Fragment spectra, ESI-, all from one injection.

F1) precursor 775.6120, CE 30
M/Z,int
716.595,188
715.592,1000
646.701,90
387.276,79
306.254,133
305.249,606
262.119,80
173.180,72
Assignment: Unassigned. Elutes at 20.0 min.

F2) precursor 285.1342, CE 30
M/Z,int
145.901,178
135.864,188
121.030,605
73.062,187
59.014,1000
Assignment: The ion is C14H21O6-. Elutes at 20.1 min.
Annotated peaks: 59.014: C2H3O2- | 121.030: C7H5O2-

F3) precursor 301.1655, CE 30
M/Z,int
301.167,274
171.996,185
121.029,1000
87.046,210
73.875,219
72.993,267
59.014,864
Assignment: The ion is C15H25O6-. Elutes at 20.0 min.
Annotated peaks: 59.014: C2H3O2- | 72.993: C2HO3- | 87.046: C4H7O2- | 121.029: C7H5O2- | 301.167: C15H25O6- (precursor)

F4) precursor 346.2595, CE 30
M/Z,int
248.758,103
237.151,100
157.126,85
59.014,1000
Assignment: The ion is C18H36NO5-. Elutes at 20.1 min.
Annotated peaks: 59.014: C2H3O2-

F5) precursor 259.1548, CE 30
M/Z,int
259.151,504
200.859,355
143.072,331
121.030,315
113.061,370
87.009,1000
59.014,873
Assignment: The ion is C13H23O5-. Elutes at 20.1 min.
Annotated peaks: 59.014: C2H3O2- | 87.009: C3H3O3- | 113.061: C6H9O2- | 143.072: C7H11O3-

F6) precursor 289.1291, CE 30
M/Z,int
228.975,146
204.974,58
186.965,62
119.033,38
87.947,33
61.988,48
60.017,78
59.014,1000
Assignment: The ion is C13H21O7-. This ion alone may not settle the call. Elutes at 20.1 min.
Annotated peaks: 59.014: C2H3O2-

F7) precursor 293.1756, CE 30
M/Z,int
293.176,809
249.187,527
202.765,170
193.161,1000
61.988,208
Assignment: The ion is C17H25O4-. Elutes at 20.1 min.
Annotated peaks: 193.161: C13H21O- | 249.187: C16H25O2- (CO2 lost) | 293.176: C17H25O4- (precursor)

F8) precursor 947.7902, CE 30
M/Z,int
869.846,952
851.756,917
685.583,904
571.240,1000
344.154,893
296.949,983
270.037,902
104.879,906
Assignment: Unassigned. Elutes at 20.1 min.

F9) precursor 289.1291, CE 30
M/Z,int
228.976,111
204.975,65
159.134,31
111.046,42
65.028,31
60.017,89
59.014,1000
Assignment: The ion is C13H21O7-. This ion alone may not settle the call. Elutes at 20.0 min.
Annotated peaks: 59.014: C2H3O2- | 111.046: C6H7O2-

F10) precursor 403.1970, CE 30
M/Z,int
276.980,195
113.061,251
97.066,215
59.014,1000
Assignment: The ion is C19H31O9-. Elutes at 20.0 min.
Annotated peaks: 59.014: C2H3O2- | 97.066: C6H9O- | 113.061: C6H9O2-

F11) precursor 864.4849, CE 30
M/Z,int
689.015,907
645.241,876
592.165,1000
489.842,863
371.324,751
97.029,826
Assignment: No annotation. Elutes at 20.1 min.

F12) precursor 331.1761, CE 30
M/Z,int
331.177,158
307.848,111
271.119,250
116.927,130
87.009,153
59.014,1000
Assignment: The ion is C16H27O7-. Elutes at 20.1 min.
Annotated peaks: 59.014: C2H3O2- | 87.009: C3H3O3- | 271.119: C13H19O6- (C3H8O lost) | 331.177: C16H27O7- (precursor)

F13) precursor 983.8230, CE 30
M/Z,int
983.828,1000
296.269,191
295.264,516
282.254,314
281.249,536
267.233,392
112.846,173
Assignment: Unknown. Elutes at 20.0 min.

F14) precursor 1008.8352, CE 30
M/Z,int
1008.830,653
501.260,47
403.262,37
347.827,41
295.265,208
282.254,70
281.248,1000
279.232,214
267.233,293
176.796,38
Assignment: Unknown. Elutes at 20.0 min.

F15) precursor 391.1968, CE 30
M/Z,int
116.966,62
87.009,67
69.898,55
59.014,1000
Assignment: The ion is C18H31O9-. Elutes at 20.0 min.
Annotated peaks: 59.014: C2H3O2- | 87.009: C3H3O3-

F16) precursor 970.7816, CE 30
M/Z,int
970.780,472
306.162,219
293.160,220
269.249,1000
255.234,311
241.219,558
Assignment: Not annotated. Elutes at 20.0 min.

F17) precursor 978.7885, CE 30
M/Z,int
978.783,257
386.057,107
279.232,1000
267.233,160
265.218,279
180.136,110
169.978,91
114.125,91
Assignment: Unknown. Elutes at 20.0 min.

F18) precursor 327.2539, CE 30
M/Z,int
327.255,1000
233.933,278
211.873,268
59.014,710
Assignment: The ion is C19H35O4-. Elutes at 20.1 min.
Annotated peaks: 59.014: C2H3O2- | 327.255: C19H35O4- (precursor)

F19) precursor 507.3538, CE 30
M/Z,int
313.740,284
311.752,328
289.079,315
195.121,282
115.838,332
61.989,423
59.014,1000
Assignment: Unassigned. Elutes at 20.1 min.

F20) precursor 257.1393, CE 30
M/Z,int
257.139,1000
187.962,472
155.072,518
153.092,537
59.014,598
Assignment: The ion is C13H21O5-. Elutes at 20.0 min.
Annotated peaks: 59.014: C2H3O2- | 153.092: C9H13O2- | 155.072: C8H11O3- | 257.139: C13H21O5- (precursor)

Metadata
Acquired on: Thermo Orbitrap ID-X Tribrid
Sample: run type: pooled QC; method: negative mode lipidomics, C18; material: Worms; chromatography: Reversed phase; Thermo Accucore Vanquish C18+ UHPLC (100 x 2.1mm, 1.5um)
Title: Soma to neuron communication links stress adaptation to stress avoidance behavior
